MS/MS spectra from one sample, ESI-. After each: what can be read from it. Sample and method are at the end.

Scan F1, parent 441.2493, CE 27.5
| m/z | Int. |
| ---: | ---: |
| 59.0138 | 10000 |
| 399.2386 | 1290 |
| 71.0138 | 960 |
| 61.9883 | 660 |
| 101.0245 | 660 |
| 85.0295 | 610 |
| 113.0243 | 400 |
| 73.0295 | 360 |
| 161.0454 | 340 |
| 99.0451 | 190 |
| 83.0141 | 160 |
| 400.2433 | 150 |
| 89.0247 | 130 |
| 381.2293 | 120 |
Likely formula C23H38O8 ([M-H]-, ion C23H37O8-). (p = 0.91).
Peak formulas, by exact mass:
59.0138 C2H3O2-
71.0138 C3H3O2-
85.0295 C4H5O2-
101.0245 C4H5O3-
113.0243 C5H5O3-

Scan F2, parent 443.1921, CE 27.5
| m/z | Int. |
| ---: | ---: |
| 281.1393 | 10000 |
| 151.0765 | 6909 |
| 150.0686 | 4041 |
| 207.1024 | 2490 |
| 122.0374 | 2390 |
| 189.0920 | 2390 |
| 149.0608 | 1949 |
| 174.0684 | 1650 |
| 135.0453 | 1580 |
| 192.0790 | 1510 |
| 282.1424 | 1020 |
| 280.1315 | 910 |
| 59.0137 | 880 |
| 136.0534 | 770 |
Composition C21H31O10-; not identified further. (p = 1.00).
Peak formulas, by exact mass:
59.0137 C2H3O2-
122.0374 C7H6O2-•
135.0453 C8H7O2-
149.0608 C9H9O2-
150.0686 C9H10O2-•
151.0765 C9H11O2-
174.0684 C11H10O2-•
189.0920 C12H13O2-
192.0790 C11H12O3-•
207.1024 C12H15O3-
281.1393 C15H21O5- loss of C6H10O5

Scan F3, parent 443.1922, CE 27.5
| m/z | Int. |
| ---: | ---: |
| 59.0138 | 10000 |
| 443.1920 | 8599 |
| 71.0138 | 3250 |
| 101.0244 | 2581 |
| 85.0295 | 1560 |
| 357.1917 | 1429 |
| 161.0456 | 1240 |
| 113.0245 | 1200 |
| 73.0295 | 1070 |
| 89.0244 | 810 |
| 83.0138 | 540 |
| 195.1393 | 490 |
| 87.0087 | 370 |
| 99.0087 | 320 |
Composition C21H31O10-; not identified further. Likely class: Prenol lipids. (p = 1.00).
Peak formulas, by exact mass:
59.0138 C2H3O2-
71.0138 C3H3O2-
73.0295 C3H5O2-
83.0138 C4H3O2-
85.0295 C4H5O2-
89.0244 C3H5O3-
101.0244 C4H5O3-
113.0245 C5H5O3-
161.0456 C6H9O5-
195.1393 C12H19O2-
443.1920 C21H31O10- precursor

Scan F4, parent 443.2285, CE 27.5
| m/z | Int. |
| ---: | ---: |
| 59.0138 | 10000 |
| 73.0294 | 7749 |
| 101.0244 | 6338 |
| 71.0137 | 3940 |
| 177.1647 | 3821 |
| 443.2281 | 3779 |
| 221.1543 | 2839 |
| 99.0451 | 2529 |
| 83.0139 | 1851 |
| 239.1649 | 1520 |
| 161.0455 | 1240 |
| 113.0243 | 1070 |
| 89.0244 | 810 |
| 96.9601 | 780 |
Likely formula C22H36O9 ([M-H]-, ion C22H35O9-). (p = 0.97).
Peak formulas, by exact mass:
59.0138 C2H3O2-
71.0137 C3H3O2-
73.0294 C3H5O2-
83.0139 C4H3O2-
89.0244 C3H5O3-
99.0451 C5H7O2-
101.0244 C4H5O3-
113.0243 C5H5O3-
161.0455 C6H9O5-
177.1647 C13H21-
443.2281 C22H35O9- precursor

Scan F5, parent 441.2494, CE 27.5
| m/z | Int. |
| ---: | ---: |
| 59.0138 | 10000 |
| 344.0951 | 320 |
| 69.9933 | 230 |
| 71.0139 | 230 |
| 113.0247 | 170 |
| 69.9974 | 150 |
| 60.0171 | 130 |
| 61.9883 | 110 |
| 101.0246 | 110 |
Likely formula C23H38O8 ([M-H]-, ion C23H37O8-). (p = 0.92).
Peak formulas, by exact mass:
59.0138 C2H3O2-

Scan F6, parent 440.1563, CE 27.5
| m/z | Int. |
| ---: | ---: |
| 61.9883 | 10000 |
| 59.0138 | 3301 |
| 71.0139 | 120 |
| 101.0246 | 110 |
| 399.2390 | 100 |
Level 4: C20H26NO10-.
Peak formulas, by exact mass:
59.0138 C2H3O2-

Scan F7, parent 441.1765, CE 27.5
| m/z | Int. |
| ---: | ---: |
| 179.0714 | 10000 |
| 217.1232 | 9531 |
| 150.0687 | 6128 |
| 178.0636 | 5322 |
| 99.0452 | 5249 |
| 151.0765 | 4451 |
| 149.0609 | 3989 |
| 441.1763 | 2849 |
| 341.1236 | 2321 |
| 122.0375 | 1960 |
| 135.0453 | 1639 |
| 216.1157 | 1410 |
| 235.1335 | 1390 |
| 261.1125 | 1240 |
Likely formula C21H30O10 ([M-H]-, ion C21H29O10-). (p = 0.98).
Peak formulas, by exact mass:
99.0452 C5H7O2-
122.0375 C7H6O2-•
135.0453 C8H7O2-
149.0609 C9H9O2-
150.0687 C9H10O2-•
151.0765 C9H11O2-
178.0636 C10H10O3-•
179.0714 C10H11O3-
216.1157 C14H16O2-•
217.1232 C14H17O2-
441.1763 C21H29O10- precursor

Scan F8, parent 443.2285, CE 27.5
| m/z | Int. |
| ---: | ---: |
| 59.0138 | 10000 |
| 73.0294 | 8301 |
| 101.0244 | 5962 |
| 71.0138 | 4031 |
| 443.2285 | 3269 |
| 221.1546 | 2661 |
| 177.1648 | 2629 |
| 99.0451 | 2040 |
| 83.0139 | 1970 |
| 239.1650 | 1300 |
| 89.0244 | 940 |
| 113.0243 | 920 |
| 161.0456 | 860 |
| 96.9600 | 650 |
Likely formula C22H36O9 ([M-H]-, ion C22H35O9-). (p = 0.97).
Peak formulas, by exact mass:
59.0138 C2H3O2-
71.0138 C3H3O2-
73.0294 C3H5O2-
83.0139 C4H3O2-
89.0244 C3H5O3-
99.0451 C5H7O2-
101.0244 C4H5O3-
113.0243 C5H5O3-
161.0456 C6H9O5-
177.1648 C13H21-
221.1546 C14H21O2-
443.2285 C22H35O9- precursor

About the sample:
Source given for the study: Helianthus annuus
Mass spectrometer: Q Exactive
Study: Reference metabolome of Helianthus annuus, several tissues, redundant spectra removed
